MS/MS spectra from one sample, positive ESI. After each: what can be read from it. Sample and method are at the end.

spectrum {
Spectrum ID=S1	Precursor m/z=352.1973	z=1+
70.066|8 [C4H8N+]
84.081|8 [C5H10N+]
86.097|22 [C5H12N+]
88.039|7 [C3H6NO2+]
97.029|12 [C5H5O2+]
113.060|20 [C6H9O2+]
116.071|6 [C5H10NO2+]
129.103|6
132.102|11 [C6H14NO2+]
136.076|6 [C8H10NO+]
143.058|6
210.113|7
212.129|14
258.134|100 [C12H20NO5+ (C3H10O3 lost)]
259.138|15
288.181|6 [C14H26NO5+ (CH2O2 + H2O lost)]
334.186|35 [C15H28NO7+ (H2O lost)]
335.190|5
}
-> The ion is C15H30NO8+. Likely class: Carboxylic acids and derivatives. Estimated probability 0.93. tR 0.7 min.

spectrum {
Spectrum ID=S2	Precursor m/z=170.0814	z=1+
72.081|36 [C4H10N+ (C4H2O3 lost)]
79.054|9 [C6H7+ (C2H5NO3 lost)]
81.070|11 [C6H9+ (C2H3NO3 lost)]
89.071|13
96.081|14 [C6H10N+ (C2H2O3 lost)]
100.112|73
110.060|82 [C6H8NO+ (C2H4O2 lost)]
111.044|13 [C6H7O2+ (C2H5NO lost)]
123.044|100 [C7H7O2+ (CH5NO lost)]
124.048|26
124.076|92 [C7H10NO+ (CH2O2 lost)]
125.060|17 [C7H9O2+ (CH3NO lost)]
128.071|11 [C6H10NO2+ (C2H2O lost)]
130.967|10
142.147|27
148.977|15
152.071|67 [C8H10NO2+ (H2O lost)]
170.081|98 [C8H12NO3+ (precursor)]
}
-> Likely formula C8H11NO3 ([M+H]+, ion C8H12NO3+). Estimated probability 0.81. tR 0.9 min.

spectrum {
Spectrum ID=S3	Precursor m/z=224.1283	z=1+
70.065|17 [C4H8N+]
84.081|35 [C5H10N+]
120.081|43 [C8H10N+]
122.097|21 [C8H12N+]
123.044|27 [C7H7O2+]
132.066|24 [C5H10NO3+ (C7H8 lost)]
152.071|35 [C8H10NO2+ (C4H8O lost)]
160.112|72 [C11H14N+ (CH2O2 + H2O lost)]
161.060|73 [C10H9O2+ (C2H9NO lost)]
165.055|23 [C9H9O3+ (C3H9N lost)]
165.102|56
178.087|19 [C10H12NO2+ (C2H6O lost)]
178.123|100 [C11H16NO+ (CH2O2 lost)]
180.066|25 [C9H10NO3+ (C3H8 lost)]
206.082|27
206.118|20 [C12H16NO2+ (H2O lost)]
207.066|17
224.128|93 [C12H18NO3+ (precursor)]
}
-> The ion is C12H18NO3+. Likely class: Carboxylic acids and derivatives. Estimated probability 1.00. tR 0.8 min.

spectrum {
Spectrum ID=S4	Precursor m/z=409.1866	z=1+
70.065|2
72.081|3
84.081|2
86.097|3
116.071|4
120.081|5 [C8H10N+]
136.076|6 [C8H10NO+]
144.081|3
146.060|16 [C9H8NO+]
159.092|3
182.082|4
182.129|3
183.113|3
188.071|100 [C11H10NO2+]
189.074|13
205.097|31 [C11H13N2O2+]
206.101|3
235.108|4 [C12H15N2O3+]
}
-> The ion is C22H25N4O4+. Likely class: Indoles and derivatives. Estimated probability 0.99. tR 1.0 min.
Possible structures for C11H12N2O2 [2M+H]+ (probability): Tryptophan, NC(Cc1c[nH]c2ccccc12)C(=O)O, p=0.30; other, p=0.70

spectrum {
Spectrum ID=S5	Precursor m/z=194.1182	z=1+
58.066|3
86.097|4 [C5H12N+]
89.060|3
102.055|4 [C4H8NO2+ (C7H8 lost)]
103.054|4
107.049|4
131.050|8 [C9H7O+ (C2H9NO lost)]
133.029|2
148.112|100 [C10H14N+ (CH2O2 lost)]
149.060|2
149.116|11
194.118|54 [C11H16NO2+ (precursor)]
}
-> Likely formula C11H15NO2 ([M+H]+, ion C11H16NO2+). Likely class: Carboxylic acids and derivatives. Estimated probability 0.96. tR 0.7 min.
Possible structures for C11H15NO2 [M+H]+ (probability): N,N-Dimethyl-phenylalanine, CN(C)C(Cc1ccccc1)C(=O)O, p=0.27; other, p=0.73

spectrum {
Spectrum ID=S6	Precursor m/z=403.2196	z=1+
60.045|10 [C2H6NO+]
70.065|15 [C4H8N+]
72.081|43 [C4H10N+]
84.045|18 [C4H6NO+]
84.081|31 [C5H10N+]
86.097|100 [C5H12N+]
102.055|29 [C4H8NO2+]
129.103|32 [C6H13N2O+]
145.061|8 [C5H9N2O3+]
157.134|35 [C8H17N2O+]
159.077|9 [C6H11N2O3+]
173.092|25 [C7H13N2O3+]
185.129|11 [C9H17N2O2+]
187.072|8 [C7H11N2O4+]
189.124|13 [C8H17N2O3+]
201.087|63 [C8H13N2O4+]
203.139|30 [C9H19N2O3+]
286.140|8 [C12H20N3O5+]
}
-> Likely formula C17H30N4O7 ([M+H]+, ion C17H31N4O7+). Estimated probability 0.95. tR 0.9 min.

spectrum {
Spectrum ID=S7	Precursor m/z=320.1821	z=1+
60.045|17 [C2H6NO+]
70.065|25 [C4H8N+]
72.081|94 [C4H10N+]
74.060|23 [C3H8NO+]
84.081|23 [C5H10N+]
86.097|85 [C5H12N+]
98.060|24 [C5H8NO+]
116.071|100 [C5H10NO2+]
132.102|30 [C6H14NO2+]
143.082|76 [C6H11N2O2+]
161.092|67 [C6H13N2O3+]
185.165|18 [C10H21N2O+]
189.087|69 [C7H13N2O4+]
221.129|13 [C12H17N2O2+ (CH9NO4 lost)]
233.150|17 [C10H21N2O4+ (C3H5NO2 lost)]
244.166|24 [C11H22N3O3+ (C2H4O3 lost)]
267.134|23 [C13H19N2O4+ (2 H2O + NH3 lost)]
302.171|16 [C13H24N3O5+ (H2O lost)]
}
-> Likely formula C13H25N3O6 ([M+H]+, ion C13H26N3O6+). Estimated probability 0.96. tR 0.7 min.
Possible structures for C13H25N3O6 [M+H]+ (probability): Ser-Thr-Ile, CCC(C)C(NC(=O)C(NC(=O)C(N)CO)C(C)O)C(=O)O, p=0.11; Ser-Thr-Leu, CC(C)CC(NC(=O)C(NC(=O)C(N)CO)C(C)O)C(=O)O, p=0.09; other, p=0.80

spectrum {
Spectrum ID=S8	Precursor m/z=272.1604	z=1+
70.065|33 [C4H8N+]
72.081|22 [C4H10N+]
84.045|7 [C4H6NO+]
84.081|33 [C5H10N+]
86.097|32 [C5H12N+]
116.071|100 [C5H10NO2+]
117.074|6
124.112|6 [C8H14N+]
128.107|12 [C7H14NO+]
129.103|48 [C6H13N2O+]
130.087|10 [C6H12NO2+]
153.066|15 [C7H9N2O2+]
157.097|6 [C7H13N2O2+]
157.134|9 [C8H17N2O+]
171.077|26 [C7H11N2O3+]
187.145|7 [C9H19N2O2+ (C3H3NO2 lost)]
227.102|9 [C10H15N2O4+ (C2H7N lost)]
229.155|7 [C11H21N2O3+ (HNCO lost)]
}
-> Likely formula C12H21N3O4 ([M+H]+, ion C12H22N3O4+). Likely class: Carboxylic acids and derivatives. Estimated probability 0.98. tR 0.6 min.
Possible structures for C12H21N3O4 [M+H]+ (probability): Gly-Val-Pro, CC(C)C(NC(=O)CN)C(=O)N1CCCC1C(=O)O, p=0.13; CCC(C)C(NC(N)=O)C(=O)N1CCCC1C(=O)O (in silico), p=0.04; other, p=0.83

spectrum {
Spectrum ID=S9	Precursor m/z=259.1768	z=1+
70.065|23 [C4H8N+]
72.081|37 [C4H10N+]
84.045|12 [C4H6NO+]
84.081|27 [C5H10N+]
86.097|100 [C5H12N+]
101.071|15 [C4H9N2O+]
116.071|13 [C5H10NO2+]
129.066|15 [C5H9N2O2+]
129.102|13 [C6H13N2O+]
130.087|15 [C6H12NO2+]
132.102|37 [C6H14NO2+]
143.118|20 [C7H15N2O+]
158.092|12 [C6H12N3O2+]
175.119|13 [C6H15N4O2+ (C5H8O lost)]
189.124|17 [C8H17N2O3+ (C3H6N2 lost)]
197.129|17 [C10H17N2O2+ (CH6N2O lost)]
242.150|13 [C11H20N3O3+ (NH3 lost)]
259.177|43 [C11H23N4O3+ (precursor)]
}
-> Likely formula C11H22N4O3 ([M+H]+, ion C11H23N4O3+). Likely class: Carboxylic acids and derivatives. Estimated probability 0.92. tR 0.8 min.

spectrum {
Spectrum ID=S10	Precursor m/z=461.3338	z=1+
55.055|3
70.065|3
72.081|100 [C4H10N+]
73.084|4
84.081|5 [C5H10N+]
86.097|98 [C5H12N+]
87.100|5
116.071|2
118.086|3
129.102|5 [C6H13N2O+]
132.102|11 [C6H14NO2+]
173.092|3
185.165|10 [C10H21N2O+]
231.170|99 [C11H23N2O3+]
232.174|12
}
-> The ion is C22H45N4O6+. Estimated probability 0.98. tR 0.8 min.

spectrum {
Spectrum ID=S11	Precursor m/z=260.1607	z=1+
72.081|7 [C4H10N+]
84.045|19 [C4H6NO+]
84.081|9 [C5H10N+]
86.097|100 [C5H12N+]
87.100|4
101.071|13
102.055|6 [C4H8NO2+]
129.066|18
129.102|7 [C6H13N2O+]
130.050|6 [C5H8NO3+]
132.102|72 [C6H14NO2+]
143.118|24 [C7H15N2O+]
183.113|5
189.124|33 [C8H17N2O3+ (C3H5NO lost)]
197.129|5 [C10H17N2O2+ (CH5NO2 lost)]
198.113|9
243.134|7 [C11H19N2O4+ (NH3 lost)]
244.118|6
}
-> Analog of Gly-Ile (CCC(C)C(NC(=O)CN)C(=O)O); mass difference +71.0371, +C3H5NO. Ion C11H22N3O4+, neutral C11H21N3O4. The scaffold is a hypothesis. tR 0.9 min.

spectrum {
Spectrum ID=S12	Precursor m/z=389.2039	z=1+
70.065|17 [C4H8N+]
72.081|68 [C4H10N+]
83.061|18 [C4H7N2+]
84.045|65 [C4H6NO+]
84.081|22 [C5H10N+]
86.097|87 [C5H12N+]
102.055|18 [C4H8NO2+]
129.066|48 [C5H9N2O2+]
129.103|34 [C6H13N2O+]
132.102|82 [C6H14NO2+]
143.118|14 [C7H15N2O+]
149.024|100 [C8H5O3+]
195.077|18 [C9H11N2O3+]
212.103|50 [C9H14N3O3+]
240.098|41 [C10H14N3O4+]
241.082|16 [C10H13N2O5+]
243.134|15 [C11H19N2O4+]
371.193|27 [C16H27N4O6+ (H2O lost)]
}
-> Likely formula C16H28N4O7 ([M+H]+, ion C16H29N4O7+). Estimated probability 0.99. tR 1.0 min.
Possible structures for C16H28N4O7 [M+H]+ (probability): Glu-Gln-Leu, CC(C)CC(NC(=O)C(CCC(N)=O)NC(=O)C(N)CCC(=O)O)C(=O)O, p=0.18; Gln-Glu-Leu, CC(C)CC(NC(=O)C(CCC(=O)O)NC(=O)C(N)CCC(N)=O)C(=O)O, p=0.06; Glu-Gln-Ile, CCC(C)C(NC(=O)C(CCC(N)=O)NC(=O)C(N)CCC(=O)O)C(=O)O, p=0.04; other, p=0.72

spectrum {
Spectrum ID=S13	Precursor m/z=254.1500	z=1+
60.045|9 [C2H6NO+]
70.065|7 [C4H8N+]
84.081|11 [C5H10N+]
86.097|4 [C5H12N+]
120.081|13 [C8H10N+]
140.035|11 [C6H6NO3+]
148.112|27 [C10H14N+]
149.116|7
166.086|15 [C9H12NO2+ (C3H8N2O lost)]
167.090|4
167.118|6 [C9H15N2O+ (C3H5NO2 lost)]
175.124|11 [C11H15N2+ (CH5NO3 lost)]
194.129|9 [C10H16N3O+ (C2H4O2 lost)]
195.113|100 [C10H15N2O2+ (C2H5NO lost)]
196.117|12
207.113|4 [C11H15N2O2+ (CH5NO lost)]
212.140|12 [C10H18N3O2+ (C2H2O lost)]
254.150|37 [C12H20N3O3+ (precursor)]
}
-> Tentative composition C12H20N3O3+. Estimated probability 0.52. tR 0.8 min.

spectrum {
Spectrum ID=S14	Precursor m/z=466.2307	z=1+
70.065|45 [C4H8N+]
72.081|52 [C4H10N+]
74.060|34 [C3H8NO+]
84.045|35 [C4H6NO+]
84.081|27 [C5H10N+]
86.096|37 [C5H12N+]
110.072|32 [C5H8N3+]
116.071|19 [C5H10NO2+]
120.081|99 [C8H10N+]
129.103|23 [C6H13N2O+]
130.050|51 [C5H8NO3+]
147.077|100 [C5H11N2O3+]
170.045|22 [C7H8NO4+]
191.118|61 [C11H15N2O+]
219.113|23 [C12H15N2O2+]
230.114|30 [C9H16N3O4+]
231.171|18 [C11H23N2O3+]
248.124|82 [C9H18N3O5+]
}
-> Likely formula C21H31N5O7 ([M+H]+, ion C21H32N5O7+). Estimated probability 0.95. tR 0.8 min.
Possible structures for C21H31N5O7 [M+H]+ (probability): CC(N)C(=O)NC(Cc1ccccc1)C(=O)NC(C(=O)NC(CCC(N)=O)C(=O)O)C(C)O (in silico), p=0.09; CC(NC(=O)C(N)Cc1ccccc1)C(=O)NC(C(=O)NC(CCC(N)=O)C(=O)O)C(C)O (in silico), p=0.05; other, p=0.86

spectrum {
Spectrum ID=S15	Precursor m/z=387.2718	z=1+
60.056|13
70.065|84 [C4H8N+]
72.081|41 [C4H10N+]
84.081|20 [C5H10N+]
86.097|48 [C5H12N+]
112.087|16 [C5H10N3+]
116.071|7 [C5H10NO2+]
129.103|16 [C6H13N2O+]
140.082|7 [C6H10N3O+]
143.118|8 [C7H15N2O+]
157.109|15 [C6H13N4O+]
169.134|19 [C9H17N2O+]
211.156|29 [C10H19N4O+]
215.139|22 [C10H19N2O3+]
257.161|13 [C11H21N4O3+]
274.188|29 [C11H24N5O3+]
370.245|8 [C17H32N5O4+ (NH3 lost)]
387.272|100 [C17H35N6O4+ (precursor)]
}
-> Likely formula C17H34N6O4 ([M+H]+, ion C17H35N6O4+). Likely class: Polypeptides. Estimated probability 0.96. tR 0.6 min.

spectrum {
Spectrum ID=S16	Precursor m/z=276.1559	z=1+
60.045|41 [C2H6NO+]
70.065|16 [C4H8N+]
72.081|26 [C4H10N+]
81.034|8 [C5H5O+]
84.045|7 [C4H6NO+]
84.081|20 [C5H10N+]
86.097|100 [C5H12N+]
100.076|12 [C5H10NO+]
114.055|8 [C5H8NO2+]
116.071|9 [C5H10NO2+]
117.066|38 [C4H9N2O2+]
118.086|23 [C5H12NO2+]
129.103|32 [C6H13N2O+]
130.106|18
132.102|71 [C6H14NO2+]
143.118|30 [C7H15N2O+]
145.061|38 [C5H9N2O3+]
189.124|43 [C8H17N2O3+ (C3H5NO2 lost)]
}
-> Likely formula C11H21N3O5 ([M+H]+, ion C11H22N3O5+). Likely class: Carboxylic acids and derivatives. Estimated probability 0.96. tR 0.7 min.
Possible structures for C11H21N3O5 [M+H]+ (probability): Ser-Gly-Leu, CC(C)CC(NC(=O)CNC(=O)C(N)CO)C(=O)O, p=0.45; Ser-Gly-Ile, CCC(C)C(NC(=O)CNC(=O)C(N)CO)C(=O)O, p=0.05; other, p=0.50

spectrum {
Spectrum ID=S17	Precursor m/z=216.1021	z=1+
70.065|16 [C4H8N+]
72.081|9
84.045|7 [C4H6NO+]
86.097|6
93.070|4
96.044|26 [C5H6NO+]
102.055|5 [C4H8NO2+]
114.037|5
116.071|7 [C5H10NO2+]
120.081|6 [C8H10N+ (C5H4O2 lost)]
121.065|100 [C8H9O+ (C5H5NO lost)]
122.068|8
130.050|24
148.061|16
170.081|6
198.077|32
199.080|4
216.102|20 [C13H14NO2+ (precursor)]
}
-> The ion is C13H14NO2+. Estimated probability 0.98. tR 0.8 min.

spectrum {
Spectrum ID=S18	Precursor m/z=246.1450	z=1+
56.050|17 [C3H6N+]
70.065|12 [C4H8N+]
72.081|6 [C4H10N+]
84.081|6 [C5H10N+]
86.097|100 [C5H12N+]
87.055|21 [C3H7N2O+]
88.039|8 [C3H6NO2+]
104.053|34
115.050|17 [C4H7N2O2+]
116.071|52 [C5H10NO2+]
129.103|6 [C6H13N2O+]
132.102|66 [C6H14NO2+]
143.118|12 [C7H15N2O+]
166.087|6 [C9H12NO2+ (CH8N2O2 lost)]
170.056|18
188.067|7
189.124|14 [C8H17N2O3+ (C2H3NO lost)]
201.124|14 [C9H17N2O3+ (CH3NO lost)]
}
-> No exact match. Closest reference: aspartylleucine, CC(C)CC(NC(=O)C(N)CC(=O)O)C(=O)O ([M+H]+ 247.1288), shifted by -0.9840 (+HN -O). That gives C10H19N3O4 ([M+H]+). The link is tentative. tR 0.7 min.

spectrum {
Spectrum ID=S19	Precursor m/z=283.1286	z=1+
70.065|26 [C4H8N+]
72.081|20 [C4H10N+]
81.034|17 [C5H5O+]
84.045|17 [C4H6NO+]
84.081|46 [C5H10N+]
86.097|24 [C5H12N+]
89.060|14 [C4H9O2+]
110.071|14
114.055|37 [C5H8NO2+]
120.081|24 [C8H10N+]
136.076|13 [C8H10NO+]
140.071|18 [C7H10NO2+]
142.050|100 [C6H8NO3+]
164.071|23 [C9H10NO2+]
167.057|14
235.108|19 [C12H15N2O3+ (CH4O2 lost)]
238.071|59 [C11H12NO5+ (C2H7N lost)]
283.128|50 [C13H19N2O5+ (precursor)]
}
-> The ion is C13H19N2O5+. Estimated probability 0.92. tR 1.0 min.

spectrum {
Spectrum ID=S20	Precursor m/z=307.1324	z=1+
56.050|69 [C3H6N+]
57.070|14 [C4H9+]
70.065|8 [C4H8N+]
72.081|7 [C4H10N+]
84.081|8 [C5H10N+]
85.065|12 [C5H9O+]
86.097|12 [C5H12N+]
88.022|17 [C3H6NS+]
88.039|6 [C3H6NO2+]
129.103|10 [C6H13N2O+]
134.027|100 [C4H8NO2S+]
136.043|7 [C4H10NO2S+]
154.086|6 [C8H12NO2+]
160.043|15 [C6H10NO2S+]
172.097|9 [C8H14NO3+]
186.113|27 [C9H16NO3+]
223.075|55 [C7H15N2O4S+ (C5H8O lost)]
307.132|24 [C12H23N2O5S+ (precursor)]
}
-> C12H22N2O5S, [M+H]+: CCCCC(=O)NC(CCSCC(N)C(=O)O)C(=O)O or an isomer (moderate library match). tR 0.9 min.

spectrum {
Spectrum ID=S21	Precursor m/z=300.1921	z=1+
70.065|100 [C4H8N+]
72.081|27 [C4H10N+]
84.081|29 [C5H10N+]
86.097|81 [C5H12N+]
114.066|22 [C4H8N3O+]
116.071|99 [C5H10NO2+]
129.102|27 [C6H13N2O+]
130.087|8 [C6H12NO2+]
141.103|24 [C7H13N2O+]
152.046|9 [C6H6N3O2+]
157.134|18 [C8H17N2O+]
158.118|8 [C8H16NO2+]
169.097|20 [C8H13N2O2+]
185.129|7 [C9H17N2O2+]
187.108|15 [C8H15N2O3+]
211.108|10 [C10H15N2O3+ (C4H11NO lost)]
229.155|35 [C11H21N2O3+ (C3H5NO lost)]
300.192|13 [C14H26N3O4+ (precursor)]
}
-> Likely formula C14H25N3O4 ([M+H]+, ion C14H26N3O4+). Likely class: Carboxylic acids and derivatives. Estimated probability 0.95. tR 1.0 min.
Possible structures for C14H25N3O4 [M+H]+ (probability): Ala-Ile-Pro, CCC(C)C(NC(=O)C(C)N)C(=O)N1CCCC1C(=O)O, p=0.50; Ala-Leu-Pro, CC(C)CC(NC(=O)C(C)N)C(=O)N1CCCC1C(=O)O, p=0.04; Leu-Ala-Pro, CC(C)CC(N)C(=O)NC(C)C(=O)N1CCCC1C(=O)O, p=0.03; other, p=0.43

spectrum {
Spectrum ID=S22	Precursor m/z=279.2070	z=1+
70.065|13 [C4H8N+]
72.081|11 [C4H10N+]
84.081|100 [C5H10N+]
85.084|6
86.097|19 [C5H12N+]
116.071|15 [C5H10NO2+]
120.081|7 [C8H10N+]
129.103|7 [C6H13N2O+]
130.087|38 [C6H12NO2+]
133.076|7 [C8H9N2+]
136.062|7
136.076|11 [C8H10NO+]
150.128|80 [C10H16N+]
151.131|8
188.071|35
234.112|6
234.185|7 [C15H24NO+ (CH3NO lost)]
279.207|55 [C16H27N2O2+ (precursor)]
}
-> The ion is C16H27N2O2+. Likely class: Carboxylic acids and derivatives. Estimated probability 0.99. tR 1.0 min.

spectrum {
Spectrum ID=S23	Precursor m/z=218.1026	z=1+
60.045|5 [C2H6NO+]
71.049|11 [C4H7O+]
72.081|4 [C4H10N+]
74.060|2
84.045|38 [C4H6NO+]
86.097|3
90.055|6 [C3H8NO2+]
102.055|25 [C4H8NO2+]
114.037|5
127.039|4 [C6H7O3+ (C3H9NO2 lost)]
130.050|100 [C5H8NO3+ (C4H8O2 lost)]
131.054|6
132.102|5 [C6H14NO2+ (C3H2O3 lost)]
148.061|56 [C5H10NO4+ (C4H6O lost)]
149.064|3
172.097|3
173.129|3
200.092|2
}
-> Likely formula C9H15NO5 ([M+H]+, ion C9H16NO5+). Likely class: Carboxylic acids and derivatives. Estimated probability 0.97. tR 0.7 min.
Possible structures for C9H15NO5 [M+H]+ (probability): 2-(butanoylamino)pentanedioic acid, CCCC(=O)NC(CCC(=O)O)C(=O)O, p=0.43; other, p=0.57

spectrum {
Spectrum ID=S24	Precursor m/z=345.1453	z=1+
70.066|5
72.081|11
84.081|5 [C5H10N+]
86.097|8 [C5H12N+]
91.054|3 [C7H7+]
116.071|6 [C5H10NO2+]
119.050|6 [C8H7O+]
129.102|4 [C6H13N2O+]
136.076|100 [C8H10NO+]
137.079|9
165.055|3 [C9H9O3+]
167.082|16
182.082|4 [C9H12NO3+]
273.124|7
345.145|3 [C18H21N2O5+ (precursor)]
}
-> C18H20N2O5, [M+H]+: Tyr-Tyr or an isomer (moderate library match). NC(Cc1ccc(O)cc1)C(=O)NC(Cc1ccc(O)cc1)C(=O)O. (Carboxylic acids and derivatives). tR 1.1 min.

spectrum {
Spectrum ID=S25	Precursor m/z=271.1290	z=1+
70.065|7 [C4H8N+]
72.081|6 [C4H10N+]
84.081|6 [C5H10N+]
86.097|11 [C5H12N+]
116.071|13 [C5H10NO2+]
128.107|6 [C7H14NO+]
129.103|6 [C6H13N2O+]
148.112|5 [C10H14N+]
164.095|5
175.087|21 [C10H11N2O+ (C2H8O4 lost)]
184.109|16
195.113|8 [C10H15N2O2+ (C2H4O3 lost)]
220.085|4
221.092|100 [C11H13N2O3+ (CH6O2 lost)]
222.096|12
226.118|5
241.118|23 [C11H17N2O4+ (CH2O lost)]
271.129|39 [C12H19N2O5+ (precursor)]
}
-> Likely formula C12H18N2O5 ([M+H]+, ion C12H19N2O5+). Estimated probability 0.81. tR 0.7 min.

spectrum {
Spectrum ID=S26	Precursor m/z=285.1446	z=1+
70.065|19 [C4H8N+]
84.081|10 [C5H10N+]
86.097|13 [C5H12N+]
116.071|24 [C5H10NO2+]
128.071|11 [C6H10NO2+]
150.079|9
150.128|15 [C10H16N+]
160.076|11 [C10H10NO+]
167.082|16 [C8H11N2O2+]
182.105|11 [C9H14N2O2+•]
189.103|19 [C11H13N2O+ (C2H8O4 lost)]
191.118|12 [C11H15N2O+ (C2H6O4 lost)]
209.129|10 [C11H17N2O2+ (C2H4O3 lost)]
221.129|12 [C12H17N2O2+ (CH2O2 + H2O lost)]
227.176|38
235.108|100 [C12H15N2O3+ (CH6O2 lost)]
236.111|12
285.145|37 [C13H21N2O5+ (precursor)]
}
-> Likely formula C13H20N2O5 ([M+H]+, ion C13H21N2O5+). Estimated probability 0.97. tR 0.9 min.

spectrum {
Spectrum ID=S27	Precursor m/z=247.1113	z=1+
56.050|33 [C3H6N+]
61.011|7 [C2H5S+]
70.065|23 [C4H8N+]
72.081|14 [C4H10N+]
84.081|5 [C5H10N+]
86.097|31 [C5H12N+]
88.040|6 [C3H6NO2+]
104.053|69 [C4H10NS+]
116.071|100 [C5H10NO2+]
117.074|6
132.102|20 [C6H14NO2+]
144.081|6 [C10H10N+]
157.079|6 [C7H13N2S+ (C3H6O3 lost)]
187.108|7 [C8H15N2O3+ (C2H4S lost)]
199.108|8 [C9H15N2O3+ (CH4S lost)]
201.124|13 [C9H17N2O3+ (CH2S lost)]
212.092|5
247.111|22 [C10H19N2O3S+ (precursor)]
}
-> The ion is C10H19N2O3S+. Estimated probability 1.00. tR 0.8 min.

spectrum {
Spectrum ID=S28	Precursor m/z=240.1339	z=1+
70.065|18 [C4H8N+]
82.065|34 [C5H8N+]
84.081|15 [C5H10N+]
86.097|9 [C5H12N+]
89.060|10
98.060|27 [C5H8NO+]
126.055|11 [C6H8NO2+]
134.097|19 [C9H12N+]
162.091|29 [C10H12NO+ (CH6N2O2 lost)]
163.076|20 [C10H11O2+ (CH7N3O lost)]
193.134|14
194.082|14 [C10H12NO3+ (CH6N2 lost)]
204.113|16 [C11H14N3O+ (2 H2O lost)]
222.124|100 [C11H16N3O2+ (H2O lost)]
223.108|10 [C11H15N2O3+ (NH3 lost)]
223.127|11
224.092|13
240.135|35 [C11H18N3O3+ (precursor)]
}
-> Likely formula C11H17N3O3 ([M+H]+, ion C11H18N3O3+). Estimated probability 0.72. tR 0.9 min.
Possible structures for C11H17N3O3 [M+H]+ (probability): CC12CC3CNC(=N)NC3(C)C(O)(CC1=O)O2, p=0.25; CC12CC3C4NC(=N)NC3(C)C(O)(CC1O4)O2, p=0.11; other, p=0.64

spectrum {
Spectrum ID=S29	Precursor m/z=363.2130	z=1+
72.081|24 [C4H10N+]
74.060|9 [C3H8NO+]
84.081|8 [C5H10N+]
86.097|32 [C5H12N+]
132.102|12 [C6H14NO2+]
140.071|9 [C7H10NO2+]
150.092|23 [C9H12NO+]
164.107|20 [C10H14NO+]
166.123|11 [C10H16NO+]
186.113|12 [C9H16NO3+]
187.108|17 [C8H15N2O3+]
200.129|12 [C10H18NO3+]
203.103|12 [C8H15N2O4+]
231.098|8 [C9H15N2O5+]
263.175|12 [C15H23N2O2+]
309.181|100 [C16H25N2O4+ (3 H2O lost)]
310.184|23
327.191|9 [C16H27N2O5+ (2 H2O lost)]
}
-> Likely formula C16H30N2O7 ([M+H]+, ion C16H31N2O7+). Estimated probability 0.82. tR 1.0 min.

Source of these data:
Source: Homo sapiens
Instrument: Q Exactive
Preparation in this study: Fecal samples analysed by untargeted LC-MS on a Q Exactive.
Clinical group: inflammatory bowel disease
Material: feces
Title: IBD Stool Samples Metabolomics
Tags: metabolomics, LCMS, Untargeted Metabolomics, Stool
